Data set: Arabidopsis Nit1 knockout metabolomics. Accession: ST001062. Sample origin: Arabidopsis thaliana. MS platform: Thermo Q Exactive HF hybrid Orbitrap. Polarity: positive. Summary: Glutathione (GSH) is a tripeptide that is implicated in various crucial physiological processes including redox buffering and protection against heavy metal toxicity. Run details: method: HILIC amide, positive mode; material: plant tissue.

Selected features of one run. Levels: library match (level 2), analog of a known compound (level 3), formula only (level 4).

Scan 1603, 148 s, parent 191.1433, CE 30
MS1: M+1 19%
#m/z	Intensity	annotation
133.1013	100	C10H13+ (loss of C3H6O)
191.1431	52	precursor
137.0963	22	C9H13O+ (loss of C4H6)
173.1328	18	C13H17+ (loss of H2O)
149.1327	14	C11H17+ (loss of C2H2O)
107.0857	14	C8H11+ (loss of C5H8O)
121.1014	10	C9H13+ (loss of C4H6O)
69.0337	10	C4H5O+ (loss of C9H14)
135.0807	7	C9H11O+ (loss of C4H8)
109.1013	5	C8H13+ (loss of C5H6O)
Assignment: Ion formula C13H19O+; adduct and structure open. May be an in-source fragment.

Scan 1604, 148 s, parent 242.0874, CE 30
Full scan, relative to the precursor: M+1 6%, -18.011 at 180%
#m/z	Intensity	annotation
189.0396	100	C7H9O6+ (loss of 2 H2O + NH3)
161.0447	38	C6H9O5+ (loss of CH7NO3)
129.0183	28	C5H5O4+ (loss of C2H11NO4)
143.0341	23	C6H7O4+ (loss of CH9NO4)
115.0392	21	C5H7O3+ (loss of C2H9NO5)
157.0136	20	C6H5O5+ (loss of CH11NO3)
207.0504	8	C7H11O7+ (loss of H2O + NH3)
171.0287	7	C7H7O5+ (loss of H9NO3)
101.0236	7	C4H5O3+ (loss of C3H11NO5)
57.0338	6	C3H5O+ (loss of C4H11NO7)
Assignment: Likely formula C7H12O8 ([M+NH4]+, ion C7H16NO8+).
Chance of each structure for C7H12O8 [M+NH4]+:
- 0.07 2,3,5-trihydroxy-4-methoxyhexanedioic acid, COC(C(O)C(=O)O)C(O)C(O)C(=O)O
- 0.04 3,4,5,6-tetrahydroxy-4-methoxyoxane-2-carboxylic acid, COC1(O)C(O)C(O)OC(C(=O)O)C1O
- 0.04 3,4,5,6-tetrahydroxy-3-methoxyoxane-2-carboxylic acid, COC1(O)C(C(=O)O)OC(O)C(O)C1O
- 0.03 2,3,4-trihydroxy-5-methoxyhexanedioic acid, COC(C(=O)O)C(O)C(O)C(O)C(=O)O (in silico)
- 0.82 other

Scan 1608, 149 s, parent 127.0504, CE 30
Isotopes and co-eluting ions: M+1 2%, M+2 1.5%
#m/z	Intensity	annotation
127.0503	100	precursor
110.0238	27	C5H4NO2+ (loss of NH3)
84.0445	8	C4H6NO+ (loss of HNCO)
109.0399	7	C5H5N2O+ (loss of H2O)
69.0338	2
82.0290	2	C4H4NO+ (loss of CH3NO)
56.0500	1	C3H6N+ (loss of C2HNO2)
Assignment: C5H6N2O2, seen as [M+H]+. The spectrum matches Thymine, Cc1cnc(O)nc1O (MSI level 2).

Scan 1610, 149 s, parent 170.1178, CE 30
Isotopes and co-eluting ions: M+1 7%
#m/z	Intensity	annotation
97.1014	100	C7H13+ (loss of C2H3NO2)
125.0963	99	C8H13O+ (loss of CH3NO)
170.1178	88	precursor
107.0857	84	C8H11+ (loss of CH5NO2)
83.0857	61	C6H11+ (loss of C3H5NO2)
135.0806	47	C9H11O+ (loss of H2O + NH3)
142.1229	45	C8H16NO+ (loss of CO)
124.1123	45	C8H14N+ (loss of CH2O2)
55.0546	30	C4H7+ (loss of C5H9NO2)
79.0544	26	C6H7+ (loss of C3H9NO2)
Assignment: Ion formula C9H16NO2+; adduct and structure open.

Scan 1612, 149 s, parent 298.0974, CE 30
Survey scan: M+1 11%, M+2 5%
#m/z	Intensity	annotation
136.0620	100	C5H6N5+ protonated adenine
298.0972	13	precursor
61.0110	5	C2H5S+
119.1069	5
145.0320	4	C6H9O2S+ (loss of C5H7N5O)
Assignment: Putatively 5'-methylthioadenosine (C11H15N5O3S, [M+H]+): C1(O)C(O)C(CSC)OC1n1cnc2c(N)ncnc21

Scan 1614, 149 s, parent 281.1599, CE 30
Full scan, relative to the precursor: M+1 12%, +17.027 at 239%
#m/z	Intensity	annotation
119.1069	100	C6H15O2+ (loss of C6H10O5)
57.0703	78	C4H9+
63.0444	65	C2H7O2+
85.0286	30	C4H5O2+ (loss of C8H20O5)
127.0393	8	C6H7O3+ (loss of C6H18O4)
145.0495	4	C6H9O4+ (loss of C6H16O3)
Assignment: Likely formula C12H24O7 ([M+H]+, ion C12H25O7+).
Chance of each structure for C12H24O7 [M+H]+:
- 0.22 2-(2-butoxyethoxy)-6-(hydroxymethyl)oxane-3,4,5-triol, CCCCOCCOC1OC(CO)C(O)C(O)C1O (in silico)
- 0.78 other

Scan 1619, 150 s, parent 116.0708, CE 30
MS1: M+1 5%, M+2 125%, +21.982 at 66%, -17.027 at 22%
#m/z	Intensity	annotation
70.0653	100	C4H8N+ (loss of CH2O2)
116.0708	25	precursor
74.0966	11
Assignment: Ion formula C5H10NO2+; adduct and structure open. May be an in-source fragment.

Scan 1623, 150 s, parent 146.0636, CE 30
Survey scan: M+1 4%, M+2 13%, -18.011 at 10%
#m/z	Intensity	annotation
146.0626	100	precursor
61.0109	60	C2H5S+ (loss of C4H7NO)
55.0547	57	C4H7+ (loss of C2H5NOS)
82.0653	49	C5H8N+ (loss of CH4OS)
101.0423	41	C5H9S+ (loss of CH3NO)
87.0265	40	C4H7S+ (loss of C2H5NO)
98.0602	34	C5H8NO+ (loss of CH4S)
121.9661	27
122.9703	19
65.0059	17	CH5OS+ (loss of C5H7N)
Assignment: Ion formula C6H12NOS+; adduct and structure open.

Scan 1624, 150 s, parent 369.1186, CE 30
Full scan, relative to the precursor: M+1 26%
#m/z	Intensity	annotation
207.0656	100	C11H11O4+ (loss of C6H10O5)
175.0393	30	C10H7O3+ (loss of C7H14O6)
97.0286	21	C5H5O2+
147.0443	6	C9H7O2+
207.1377	5	C13H19O2+ (loss of C4H2O7)
133.0652	5	C9H9O+
127.0393	5	C6H7O3+
Assignment: Ion formula C17H21O9+; adduct and structure open.

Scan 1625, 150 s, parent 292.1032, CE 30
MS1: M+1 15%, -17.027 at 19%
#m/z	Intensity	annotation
113.0235	100	C5H5O3+ (loss of C6H13NO5)
85.0285	84	C4H5O2+
145.0497	50	C6H9O4+ (loss of C5H9NO4)
127.0392	24	C6H7O3+ (loss of C5H11NO5)
97.0285	18	C5H5O2+ (loss of C6H13NO6)
180.0874	15	C6H14NO5+ (loss of C5H4O3)
163.0597	11	C6H11O5+ (loss of C5H7NO3)
69.0337	8	C4H5O+
91.0390	7	C3H7O3+
95.0131	6	C5H3O2+ (loss of C6H15NO6)
Assignment: Ion formula C11H18NO8+; adduct and structure open.

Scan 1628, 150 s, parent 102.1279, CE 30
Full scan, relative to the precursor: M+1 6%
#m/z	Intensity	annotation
102.1279	100	precursor
74.0966	18	C4H12N+ (loss of C2H4)
58.0655	7	C3H8N+ (loss of C3H8)
72.0809	3	C4H10N+ (loss of C2H6)
Assignment: Likely formula C6H15N ([M+H]+, ion C6H16N+).
Chance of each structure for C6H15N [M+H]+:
- 0.45 Triethylamine, CCN(CC)CC
- 0.55 other

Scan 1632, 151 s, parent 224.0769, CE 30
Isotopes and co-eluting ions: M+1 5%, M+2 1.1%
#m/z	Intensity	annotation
189.0398	100	C7H9O6+ (loss of H2O + NH3)
161.0447	83	C6H9O5+ (loss of CH5NO2)
129.0184	74	C5H5O4+ (loss of C2H9NO3)
115.0394	43	C5H7O3+ (loss of C2H7NO4)
112.0506	39
157.0136	32	C6H5O5+ (loss of CH9NO2)
108.0446	31
214.0243	27
143.0343	27	C6H7O4+ (loss of CH7NO3)
213.9990	18
Assignment: Ion formula C7H14NO7+; adduct and structure open.

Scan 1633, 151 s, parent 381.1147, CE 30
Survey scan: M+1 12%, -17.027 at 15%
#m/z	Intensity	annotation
328.0667	100	C13H14NO9+ (loss of 2 H2O + NH3)
346.0775	62	C13H16NO10+ (loss of H2O + NH3)
254.0659	24	C11H12NO6+ (loss of C2H9NO5)
270.0611	21	C11H12NO7+ (loss of C2H9NO4)
208.0608	19	C10H10NO4+ (loss of C3H11NO7)
170.0450	18	C7H8NO4+
164.0708	12	C9H10NO2+
310.0557	10	C13H12NO8+ (loss of H9NO3)
194.0456	8	C9H8NO4+ (loss of C4H13NO7)
282.0610	7	C12H12NO7+ (loss of CH9NO4)
Assignment: Likely formula C13H17NO11 ([M+NH4]+, ion C13H21N2O11+).

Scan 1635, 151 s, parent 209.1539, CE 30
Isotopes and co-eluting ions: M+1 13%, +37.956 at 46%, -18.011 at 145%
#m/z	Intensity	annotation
151.1120	100	C10H15O+ (loss of C3H6O)
133.1014	92	C10H13+ (loss of C3H8O2)
191.1435	75	C13H19O+ (loss of H2O)
137.0963	70	C9H13O+ (loss of C4H8O)
107.0857	52	C8H11+ (loss of C5H10O2)
109.0649	51	C7H9O+ (loss of C6H12O)
209.1544	49	precursor
165.1276	48	C11H17O+ (loss of C2H4O)
135.0807	46	C9H11O+ (loss of C4H10O)
149.1330	44	C11H17+ (loss of C2H4O2)
Assignment: Ion formula C13H21O2+; adduct and structure open.

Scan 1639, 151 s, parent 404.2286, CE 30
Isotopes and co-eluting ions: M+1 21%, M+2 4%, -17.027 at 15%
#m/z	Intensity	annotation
207.1382	100	C13H19O2+ (loss of C6H15NO6)
165.1277	57	C11H17O+
123.0806	48	C8H11O+
85.0285	48	C4H5O2+
107.0856	43	C8H11+
149.0965	38	C10H13O+
207.0660	29	C11H11O4+ (loss of C8H23NO4)
183.1382	29	C11H19O2+
147.1170	26	C11H15+
189.1280	26	C13H17O+
Assignment: Likely formula C19H30O8 ([M+NH4]+, ion C19H34NO8+).

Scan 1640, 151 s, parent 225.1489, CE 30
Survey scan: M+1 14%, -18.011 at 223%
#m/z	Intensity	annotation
183.1383	100	C11H19O2+ (loss of C2H2O)
207.1382	61	C13H19O2+ (loss of H2O)
225.1485	55	precursor
165.1277	48	C11H17O+ (loss of C2H4O2)
147.0441	45
149.0964	40	C10H13O+ (loss of C3H8O2)
97.0650	38	C6H9O+ (loss of C7H12O2)
107.0856	36	C8H11+ (loss of C5H10O3)
121.1015	35	C9H13+ (loss of C4H8O3)
123.1171	33	C9H15+ (loss of C4H6O3)
Assignment: Ion formula C13H21O3+; adduct and structure open.

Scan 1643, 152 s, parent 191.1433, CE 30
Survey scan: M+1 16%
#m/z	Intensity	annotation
133.1013	100	C10H13+ (loss of C3H6O)
191.1431	92	precursor
173.1330	23	C13H17+ (loss of H2O)
137.0963	19	C9H13O+ (loss of C4H6)
107.0857	16	C8H11+ (loss of C5H8O)
149.1328	14	C11H17+ (loss of C2H2O)
121.1014	12	C9H13+ (loss of C4H6O)
69.0337	11	C4H5O+ (loss of C9H14)
135.0804	11	C9H11O+ (loss of C4H8)
109.1013	8	C8H13+ (loss of C5H6O)
Assignment: Ion formula C13H19O+; adduct and structure open. May be an in-source fragment.

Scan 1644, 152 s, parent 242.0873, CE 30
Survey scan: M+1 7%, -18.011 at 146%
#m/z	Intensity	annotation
189.0396	100	C7H9O6+ (loss of 2 H2O + NH3)
161.0447	36	C6H9O5+ (loss of CH7NO3)
129.0184	22	C5H5O4+ (loss of C2H11NO4)
143.0341	19	C6H7O4+ (loss of CH9NO4)
115.0391	18	C5H7O3+ (loss of C2H9NO5)
157.0135	16	C6H5O5+ (loss of CH11NO3)
101.0236	8	C4H5O3+ (loss of C3H11NO5)
207.0505	6	C7H11O7+ (loss of H2O + NH3)
133.0494	5	C5H9O4+ (loss of C2H7NO4)
57.0339	5	C3H5O+ (loss of C4H11NO7)
Assignment: Likely formula C7H12O8 ([M+NH4]+, ion C7H16NO8+).
Chance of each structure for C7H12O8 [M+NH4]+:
- 0.07 2,3,5-trihydroxy-4-methoxyhexanedioic acid, COC(C(O)C(=O)O)C(O)C(O)C(=O)O
- 0.04 3,4,5,6-tetrahydroxy-4-methoxyoxane-2-carboxylic acid, COC1(O)C(O)C(O)OC(C(=O)O)C1O
- 0.04 3,4,5,6-tetrahydroxy-3-methoxyoxane-2-carboxylic acid, COC1(O)C(C(=O)O)OC(O)C(O)C1O
- 0.03 2,3,4-trihydroxy-5-methoxyhexanedioic acid, COC(C(=O)O)C(O)C(O)C(O)C(=O)O (in silico)
- 0.82 other

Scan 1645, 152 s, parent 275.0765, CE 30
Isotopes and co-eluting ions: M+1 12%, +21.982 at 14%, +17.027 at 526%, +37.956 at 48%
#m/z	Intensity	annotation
113.0234	100	C5H5O3+ (loss of C6H10O5)
85.0285	89	C4H5O2+ (loss of C7H10O6)
145.0497	36	C6H9O4+ (loss of C5H6O4)
127.0391	25	C6H7O3+ (loss of C5H8O5)
97.0286	15	C5H5O2+ (loss of C6H10O6)
95.0129	10	C5H3O2+ (loss of C6H12O6)
69.0337	7	C4H5O+
91.0391	7	C3H7O3+ (loss of C8H8O5)
109.0285	7	C6H5O2+ (loss of C5H10O6)
61.0288	7	C2H5O2+
Assignment: Likely formula C11H14O8 ([M+H]+, ion C11H15O8+).
Chance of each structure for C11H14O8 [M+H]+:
- 0.22 Erigeroside, O=c1ccocc1OC1OC(CO)C(O)C(O)C1O
- 0.13 O=C(OC1OC(CO)C(O)C(O)C1O)c1ccco1 (in silico)
- 0.65 other

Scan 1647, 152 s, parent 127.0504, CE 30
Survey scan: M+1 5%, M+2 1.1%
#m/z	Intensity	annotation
127.0503	100	precursor
110.0238	27	C5H4NO2+ (loss of NH3)
84.0445	8	C4H6NO+ (loss of HNCO)
109.0398	8	C5H5N2O+ (loss of H2O)
69.0338	2
82.0291	2	C4H4NO+ (loss of CH3NO)
56.0499	2	C3H6N+ (loss of C2HNO2)
109.0287	1
Assignment: [M+H]+ of Thymine (C5H6N2O2); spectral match. Cc1cnc(O)nc1O

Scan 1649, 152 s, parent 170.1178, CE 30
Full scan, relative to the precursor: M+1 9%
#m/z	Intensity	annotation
97.1014	100	C7H13+ (loss of C2H3NO2)
125.0963	96	C8H13O+ (loss of CH3NO)
170.1175	84	precursor
107.0857	83	C8H11+ (loss of CH5NO2)
83.0857	61	C6H11+ (loss of C3H5NO2)
142.1229	48	C8H16NO+ (loss of CO)
124.1123	44	C8H14N+ (loss of CH2O2)
135.0807	41	C9H11O+ (loss of H2O + NH3)
55.0546	31	C4H7+ (loss of C5H9NO2)
79.0544	30	C6H7+ (loss of C3H9NO2)
Assignment: Ion formula C9H16NO2+; adduct and structure open.
Chance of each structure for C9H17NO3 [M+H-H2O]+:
- 0.10 9-amino-9-oxononanoic acid, NC(=O)CCCCCCCC(=O)O
- 0.90 other

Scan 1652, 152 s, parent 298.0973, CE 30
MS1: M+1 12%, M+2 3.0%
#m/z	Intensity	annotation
136.0620	100	C5H6N5+ protonated adenine
298.0970	15	precursor
119.1069	7
61.0110	6	C2H5S+
Assignment: Level 2: 5'-methylthioadenosine | C11H15N5O3S | [M+H]+ | CSCC1OC(n2cnc3c(N)ncnc32)C(O)C1O

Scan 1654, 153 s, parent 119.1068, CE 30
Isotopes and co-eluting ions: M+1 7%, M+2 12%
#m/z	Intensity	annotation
55.0547	100	C4H7+ (loss of C2H8O2)
62.0921	31
57.0704	30	C4H9+ (loss of C2H6O2)
91.0541	26
65.0057	22
61.0841	22
74.9529	4
74.0357	4
Assignment: Likely formula C6H14O2 ([M+H]+, ion C6H15O2+).
Chance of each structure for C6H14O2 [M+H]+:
- 0.21 1,6-hexanediol, OCCCCCCO
- 0.05 1,2-Hexanediol, CCCCC(O)CO
- 0.04 3-methylpentane-1,2-diol, CCC(C)C(O)CO
- 0.04 4-Methyl-1,2-dihydroxypentane, CC(C)CC(O)CO
- 0.03 2-Butoxyethanol, CCCCOCCO
- 0.63 other

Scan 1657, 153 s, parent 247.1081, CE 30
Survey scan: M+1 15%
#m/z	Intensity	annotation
188.0709	100	C11H10NO2+ (loss of C2H5NO)
201.1026	78	C12H13N2O+ (loss of CH2O2)
159.0919	76	C10H11N2+ tryptophan immonium
130.0654	28	C9H8N+ indolylmethyl (quinolinium)
205.0976	26	C11H13N2O2+ (loss of C2H2O)
187.0870	13	C11H11N2O+ (loss of C2H4O2)
146.0603	13	C9H8NO+ (loss of C4H7NO2)
229.0975	10	C13H13N2O2+ (loss of H2O)
170.0600	8	C11H8NO+ (loss of C2H7NO2)
247.1079	6	precursor
Assignment: Level 2: N-Acetyltryptophan | C13H14N2O3 | [M+H]+ | CC(O)=NC(Cc1c[nH]c2ccccc12)C(=O)O

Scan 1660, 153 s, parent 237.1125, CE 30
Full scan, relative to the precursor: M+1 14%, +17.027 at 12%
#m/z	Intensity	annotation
85.0285	100	C4H5O2+ (loss of C9H12O2)
177.0913	52	C11H13O2+ (loss of C2H4O2)
219.1019	44	C13H15O3+ (loss of H2O)
209.1175	41	C12H17O3+ (loss of CO)
135.0805	33	C9H11O+ (loss of C4H6O3)
237.1123	29	precursor
153.0911	28	C9H13O2+ (loss of C4H4O2)
125.0600	24	C7H9O2+ (loss of C6H8O2)
191.1068	16	C12H15O2+ (loss of CH2O2)
195.1017	15	C11H15O3+ (loss of C2H2O)
Assignment: Likely formula C13H16O4 ([M+H]+, ion C13H17O4+).
Chance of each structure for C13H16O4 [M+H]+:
- 0.08 CC1(C)CC(=O)C2=C(C1)OC1OC(=O)CC21C
- 0.05 CC1(C)CC(=O)C2=C(C1)OC1(C)OC(=O)CC21
- 0.87 other

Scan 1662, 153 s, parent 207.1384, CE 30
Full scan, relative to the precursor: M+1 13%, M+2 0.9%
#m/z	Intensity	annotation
207.1382	100	precursor
107.0857	84	C8H11+ (loss of C5H8O2)
165.1276	66	C11H17O+ (loss of C2H2O)
149.0963	57	C10H13O+ (loss of C3H6O)
81.0700	48	C6H9+ (loss of C7H10O2)
147.1170	43	C11H15+ (loss of C2H4O2)
189.1276	32	C13H17O+ (loss of H2O)
175.0392	27
123.0807	24	C8H11O+ (loss of C5H8O)
151.0757	23	C9H11O2+ (loss of C4H8)
Assignment: Ion formula C13H19O2+; adduct and structure open. May be an in-source fragment.

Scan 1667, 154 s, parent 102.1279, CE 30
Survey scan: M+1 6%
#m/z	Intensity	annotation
102.1278	100	precursor
74.0965	18	C4H12N+ (loss of C2H4)
58.0655	7	C3H8N+ (loss of C3H8)
72.0809	3	C4H10N+ (loss of C2H6)
Assignment: Likely formula C6H15N ([M+H]+, ion C6H16N+).
Chance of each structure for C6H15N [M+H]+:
- 0.45 Triethylamine, CCN(CC)CC
- 0.55 other

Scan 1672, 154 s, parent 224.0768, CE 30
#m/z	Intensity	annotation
189.0397	100	C7H9O6+ (loss of H2O + NH3)
161.0446	86	C6H9O5+ (loss of CH5NO2)
129.0184	83	C5H5O4+ (loss of C2H9NO3)
115.0391	52	C5H7O3+ (loss of C2H7NO4)
214.0148	45
112.0505	37
157.0132	34	C6H5O5+ (loss of CH9NO2)
143.0339	32	C6H7O4+ (loss of CH7NO3)
164.1149	28
196.1813	27
Assignment: Likely formula C7H10O7 ([M+NH4]+, ion C7H14NO7+).

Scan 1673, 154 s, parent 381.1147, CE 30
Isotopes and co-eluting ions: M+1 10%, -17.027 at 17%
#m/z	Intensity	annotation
328.0667	100	C13H14NO9+ (loss of 2 H2O + NH3)
346.0774	90	C13H16NO10+ (loss of H2O + NH3)
254.0662	40	C11H12NO6+ (loss of C2H9NO5)
170.0451	25	C7H8NO4+
208.0606	16	C10H10NO4+ (loss of C3H11NO7)
270.0616	12	C11H12NO7+ (loss of C2H9NO4)
164.0708	11	C9H10NO2+
194.0447	10	C9H8NO4+ (loss of C4H13NO7)
110.0240	8	C5H4NO2+
210.0399	5
Assignment: Likely formula C13H17NO11 ([M+NH4]+, ion C13H21N2O11+).

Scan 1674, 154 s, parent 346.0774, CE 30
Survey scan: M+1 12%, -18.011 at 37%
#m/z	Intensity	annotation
328.0667	100	C13H14NO9+ (loss of H2O)
254.0662	93	C11H12NO6+ (loss of C2H4O4)
170.0450	58	C7H8NO4+ (loss of C6H8O6)
194.0451	45	C9H8NO4+ (loss of C4H8O6)
110.0238	32	C5H4NO2+
346.0775	31	precursor
210.0400	15	C9H8NO5+ (loss of C4H8O5)
270.0611	15	C11H12NO7+ (loss of C2H4O3)
176.0343	8	C9H6NO3+ (loss of C4H10O7)
250.0356	8	C11H8NO6+ (loss of C2H8O4)
Assignment: Ion formula C13H16NO10+; adduct and structure open.

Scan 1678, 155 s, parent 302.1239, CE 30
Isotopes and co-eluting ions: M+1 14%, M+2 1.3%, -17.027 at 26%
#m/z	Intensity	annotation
85.0286	100	C4H5O2+
145.0497	79	C6H9O4+ (loss of C7H11NO3)
123.0442	40	C7H7O2+ (loss of C6H13NO5)
127.0391	35	C6H7O3+ (loss of C7H13NO4)
97.0286	22	C5H5O2+
163.0603	18	C6H11O5+ (loss of C7H9NO2)
91.0392	13	C3H7O3+
112.0758	12
61.0287	10	C2H5O2+
69.0337	8	C4H5O+
Assignment: Ion formula C13H20NO7+; adduct and structure open.

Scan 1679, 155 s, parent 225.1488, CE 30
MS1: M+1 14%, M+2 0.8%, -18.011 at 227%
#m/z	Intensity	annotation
183.1383	100	C11H19O2+ (loss of C2H2O)
225.1487	52	precursor
207.1381	46	C13H19O2+ (loss of H2O)
165.1276	45	C11H17O+ (loss of C2H4O2)
97.0650	35	C6H9O+ (loss of C7H12O2)
107.0857	30	C8H11+ (loss of C5H10O3)
149.0962	29	C10H13O+ (loss of C3H8O2)
99.0442	29	C5H7O2+ (loss of C8H14O)
123.1171	26	C9H15+ (loss of C4H6O3)
123.0805	25	C8H11O+ (loss of C5H10O2)
Assignment: Ion formula C13H21O3+; adduct and structure open.

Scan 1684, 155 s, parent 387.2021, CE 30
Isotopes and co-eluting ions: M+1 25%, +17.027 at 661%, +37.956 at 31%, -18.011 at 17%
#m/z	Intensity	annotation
207.1381	100	C13H19O2+ (loss of C6H12O6)
107.0857	56	C8H11+
165.1275	54	C11H17O+
149.0963	51	C10H13O+
85.0285	50	C4H5O2+
123.0805	45	C8H11O+
147.1172	28	C11H15+
189.1277	28	C13H17O+ (loss of C6H14O7)
121.1014	26	C9H13+
207.0656	26	C11H11O4+ (loss of C8H20O4)
Assignment: Likely formula C19H30O8 ([M+H]+, ion C19H31O8+).
Chance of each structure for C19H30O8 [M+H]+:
- 0.17 CC(=O)C=CC12OC1(C)CC(OC1OC(CO)C(O)C(O)C1O)CC2(C)C
- 0.04 CC(=O)C=CC12OC(CC1(C)C)CC2(C)OC1OC(CO)C(O)C(O)C1O
- 0.03 CC(=O)CCC1=C(C)C(=O)C(OC2OC(CO)C(O)C(O)C2O)CC1(C)C
- 0.76 other

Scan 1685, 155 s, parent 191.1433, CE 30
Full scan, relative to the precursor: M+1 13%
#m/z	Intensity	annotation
133.1013	100	C10H13+ (loss of C3H6O)
191.1433	27	precursor
137.0963	18	C9H13O+ (loss of C4H6)
149.1328	14	C11H17+ (loss of C2H2O)
173.1328	13	C13H17+ (loss of H2O)
107.0857	12	C8H11+ (loss of C5H8O)
121.1014	8	C9H13+ (loss of C4H6O)
69.0337	7	C4H5O+ (loss of C9H14)
109.1014	6	C8H13+ (loss of C5H6O)
135.0806	4	C9H11O+ (loss of C4H8)
Assignment: Ion formula C13H19O+; adduct and structure open. May be an in-source fragment.

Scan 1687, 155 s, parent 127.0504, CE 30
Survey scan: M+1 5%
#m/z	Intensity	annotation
127.0504	100	precursor
110.0238	27	C5H4NO2+ (loss of NH3)
84.0446	8	C4H6NO+ (loss of HNCO)
109.0398	7	C5H5N2O+ (loss of H2O)
56.0498	2	C3H6N+ (loss of C2HNO2)
69.0336	1
82.0287	1	C4H4NO+ (loss of CH3NO)
Assignment: [M+H]+, C5H6N2O2, Cc1cnc(O)nc1O, Thymine [level 2]

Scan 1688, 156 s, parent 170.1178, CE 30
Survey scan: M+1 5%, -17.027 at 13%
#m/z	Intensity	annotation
97.1014	100	C7H13+ (loss of C2H3NO2)
125.0963	98	C8H13O+ (loss of CH3NO)
170.1176	89	precursor
107.0857	86	C8H11+ (loss of CH5NO2)
83.0856	67	C6H11+ (loss of C3H5NO2)
135.0805	48	C9H11O+ (loss of H2O + NH3)
142.1228	45	C8H16NO+ (loss of CO)
124.1123	44	C8H14N+ (loss of CH2O2)
55.0546	34	C4H7+ (loss of C5H9NO2)
153.0910	26	C9H13O2+ (loss of NH3)
Assignment: Ion formula C9H16NO2+; adduct and structure open.

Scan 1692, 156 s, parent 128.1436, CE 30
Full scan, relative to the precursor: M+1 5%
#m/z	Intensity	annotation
128.1435	100	precursor
83.0857	48	C6H11+ (loss of C2H7N)
111.0273	17
55.0546	15	C4H7+ (loss of C4H11N)
82.0653	14
110.0429	6
Assignment: Ion formula C8H18N+; adduct and structure open.

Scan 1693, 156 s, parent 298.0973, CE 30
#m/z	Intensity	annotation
136.0620	100	C5H6N5+ protonated adenine
124.0395	14
298.0977	14	precursor
119.1068	7
61.0109	6	C2H5S+
Assignment: C11H15N5O3S, seen as [M+H]+. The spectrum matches 5'-methylthioadenosine, CSCC1OC(n2cnc3c(N)ncnc32)C(O)C1O (MSI level 2).
